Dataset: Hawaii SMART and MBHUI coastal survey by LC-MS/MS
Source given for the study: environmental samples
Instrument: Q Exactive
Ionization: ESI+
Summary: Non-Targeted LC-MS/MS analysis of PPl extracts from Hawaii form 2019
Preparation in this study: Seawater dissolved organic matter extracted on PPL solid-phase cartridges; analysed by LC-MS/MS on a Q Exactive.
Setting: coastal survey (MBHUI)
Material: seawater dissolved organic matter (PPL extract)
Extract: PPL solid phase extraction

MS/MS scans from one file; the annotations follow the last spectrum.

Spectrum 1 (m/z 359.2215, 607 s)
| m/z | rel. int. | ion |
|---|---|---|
| 81.0705 | 428 | C6H9+ |
| 93.0703 | 371 | C7H9+ |
| 95.0860 | 544 | C7H11+ |
| 107.0860 | 461 | C8H11+ |
| 109.1014 | 424 | C8H13+ |
| 119.0858 | 382 | C9H11+ |
| 133.1012 | 368 |  |
| 341.2109 | 401 | C22H29O3+ |
| 341.2489 | 400 |  |
| 359.2200 | 999 | precursor |
Spectrum 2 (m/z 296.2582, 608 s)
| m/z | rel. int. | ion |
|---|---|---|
| 81.0705 | 661 | C6H9+ |
| 95.0861 | 787 | C7H11+ |
| 109.1016 | 499 | C8H13+ |
| 121.1015 | 213 |  |
| 123.1170 | 237 | C9H15+ |
| 127.1120 | 343 | C8H15O+ |
| 135.1170 | 288 | C10H15+ |
| 169.1225 | 228 | C10H17O2+ |
| 261.2213 | 253 | C18H29O+ |
| 279.2319 | 999 | C18H31O2+ |
Spectrum 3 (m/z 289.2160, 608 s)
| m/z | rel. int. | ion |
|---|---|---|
| 85.0654 | 999 | C5H9O+ |
| 95.0860 | 451 | C7H11+ |
| 109.1015 | 470 | C8H13+ |
| 121.1014 | 324 |  |
| 133.1014 | 308 |  |
| 145.1012 | 338 |  |
| 159.1166 | 298 | C12H15+ |
| 271.1698 | 614 |  |
| 271.2058 | 722 | C19H27O+ |
| 289.2166 | 800 | precursor |
Spectrum 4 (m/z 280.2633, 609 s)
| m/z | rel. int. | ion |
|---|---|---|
| 81.0705 | 888 | C6H9+ |
| 83.0861 | 406 | C6H11+ |
| 95.0860 | 999 | C7H11+ |
| 97.1016 | 358 | C7H13+ |
| 109.1015 | 710 | C8H13+ |
| 123.1171 | 312 | C9H15+ |
| 133.1013 | 338 |  |
| 245.2265 | 594 | C18H29+ |
| 263.2369 | 665 | C18H31O+ |
| 280.2639 | 402 | precursor |
Spectrum 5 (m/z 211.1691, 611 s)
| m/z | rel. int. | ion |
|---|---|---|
| 81.0705 | 377 | C6H9+ |
| 83.0861 | 293 | C6H11+ |
| 95.0861 | 868 | C7H11+ |
| 98.9847 | 770 |  |
| 109.1016 | 809 | C8H13+ |
| 123.0807 | 377 | C8H11O+ |
| 123.1171 | 366 | C9H15+ |
| 127.0756 | 498 | C7H11O2+ |
| 165.1639 | 352 | C12H21+ |
| 211.1689 | 999 | precursor |
Spectrum 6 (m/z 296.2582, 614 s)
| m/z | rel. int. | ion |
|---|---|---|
| 81.0705 | 738 | C6H9+ |
| 93.0704 | 356 | C7H9+ |
| 95.0860 | 604 | C7H11+ |
| 109.1015 | 368 | C8H13+ |
| 121.1014 | 554 |  |
| 135.1169 | 418 | C10H15+ |
| 141.1274 | 583 | C9H17O+ |
| 153.1274 | 464 | C10H17O+ |
| 261.2212 | 342 | C18H29O+ |
| 279.2318 | 999 | C18H31O2+ |
Spectrum 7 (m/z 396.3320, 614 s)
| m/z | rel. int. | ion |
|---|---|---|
| 85.1018 | 188 | C6H13+ |
| 89.0603 | 999 | C4H9O2+ |
| 133.0861 | 606 |  |
| 151.0969 | 51 | C6H15O4+ |
| 177.1123 | 102 | C8H17O4+ |
| 239.1490 | 383 | C10H23O6+ |
| 378.3173 | 47 |  |
| 379.3059 | 163 | C20H43O6+ |
Spectrum 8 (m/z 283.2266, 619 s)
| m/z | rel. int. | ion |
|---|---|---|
| 81.0705 | 342 | C6H9+ |
| 95.0860 | 415 | C7H11+ |
| 107.0859 | 251 | C8H11+ |
| 109.1016 | 309 | C8H13+ |
| 121.1014 | 399 |  |
| 135.1169 | 258 | C10H15+ |
| 147.1168 | 234 | C11H15+ |
| 229.1952 | 206 | C17H25+ |
| 247.2056 | 210 | C17H27O+ |
| 265.2163 | 999 | C17H29O2+ |
Spectrum 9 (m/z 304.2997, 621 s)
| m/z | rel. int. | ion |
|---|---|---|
| 91.0548 | 496 | C7H7+ |
| 212.2373 | 265 | C14H30N+ |
| 304.2999 | 999 | precursor |
Spectrum 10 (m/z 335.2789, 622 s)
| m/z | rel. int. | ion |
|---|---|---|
| 81.0705 | 454 | C6H9+ |
| 85.1018 | 241 | C6H13+ |
| 89.0603 | 999 |  |
| 95.0860 | 496 | C7H11+ |
| 109.1015 | 340 | C8H13+ |
| 133.0861 | 374 |  |
| 195.1230 | 232 | C8H19O5+ |
| 246.2298 | 332 |  |
| 264.2403 | 424 |  |
| 281.2667 | 375 |  |
Spectrum 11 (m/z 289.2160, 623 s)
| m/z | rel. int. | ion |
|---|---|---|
| 85.0654 | 882 | C5H9O+ |
| 95.0860 | 300 | C7H11+ |
| 109.1015 | 308 | C8H13+ |
| 119.0857 | 233 | C9H11+ |
| 133.1013 | 279 |  |
| 145.1012 | 287 |  |
| 159.1169 | 273 | C12H15+ |
| 215.1429 | 326 | C15H19O+ |
| 271.2060 | 838 | C19H27O+ |
| 289.2167 | 999 | precursor |
Spectrum 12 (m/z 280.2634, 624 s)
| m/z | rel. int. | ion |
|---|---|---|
| 81.0705 | 918 | C6H9+ |
| 83.0861 | 429 | C6H11+ |
| 95.0861 | 999 | C7H11+ |
| 97.1017 | 355 | C7H13+ |
| 109.1016 | 678 | C8H13+ |
| 123.1171 | 292 | C9H15+ |
| 133.1013 | 348 |  |
| 245.2264 | 643 | C18H29+ |
| 263.2369 | 562 | C18H31O+ |
| 280.2637 | 397 | precursor |

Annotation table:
1 (359.2215): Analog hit: Medrysone | CC(=O)C1CCC2C3CC(C)C4=CC(=O)CCC4(C)C3C(O)CC12C | [M+H]+ | delta +13.9793 | +O -H2. (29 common, 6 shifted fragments) Likely C22H30O4, observed as [M+H]+. The scaffold is a hypothesis.
2 (296.2582): The ion is C18H34NO2+. Likely class: Fatty Acyls.
3 (289.2160): The ion is C19H29O2+. Confidence 1.00.
4 (280.2633): The ion is C18H34NO+. Confidence 0.99.
5 (211.1691): Likely formula C13H22O2 ([M+H]+, ion C13H23O2+). Confidence 0.98.
6 (296.2582): The ion is C18H34NO2+.
7 (396.3320): Likely formula C20H42O6 ([M+NH4]+, ion C20H46NO6+).
Chance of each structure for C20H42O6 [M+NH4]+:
- 52% 2-[2-[2-[2-(2-decoxyethoxy)ethoxy]ethoxy]ethoxy]ethanol, CCCCCCCCCCOCCOCCOCCOCCOCCO
- 6% CCCCC(C)CCCCOCCOCCOCCOCCOCCO
- 5% CCCCCCC(C)CCOCCOCCOCCOCCOCCO
- 4% CC(C)CCCCCCCOCCOCCOCCOCCOCCO
- 4% CCCCCC(C)CCCOCCOCCOCCOCCOCCO
- 29% not listed
8 (283.2266): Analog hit: FA 18:2;O | [M+H]+ | delta -14.0157 | -CH2. 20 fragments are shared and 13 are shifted. Formula C17H30O3, [M+H]+. Probably one CH2 fewer (demethylated form or lower homolog); the site is not known. The formula is firmer than the structure.
9 (304.2997): The ion is C21H38N+.
10 (335.2789): Likely formula C18H38O5 ([M+H]+, ion C18H39O5+). Confidence 0.94.
Chance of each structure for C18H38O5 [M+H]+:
- 24% 2-[2-[2-(2-decoxyethoxy)ethoxy]ethoxy]ethanol, CCCCCCCCCCOCCOCCOCCOCCO
- 76% not listed
11 (289.2160): The ion is C19H29O2+.
12 (280.2634): The ion is C18H34NO+. Likely class: Fatty Acyls. Confidence 0.99.
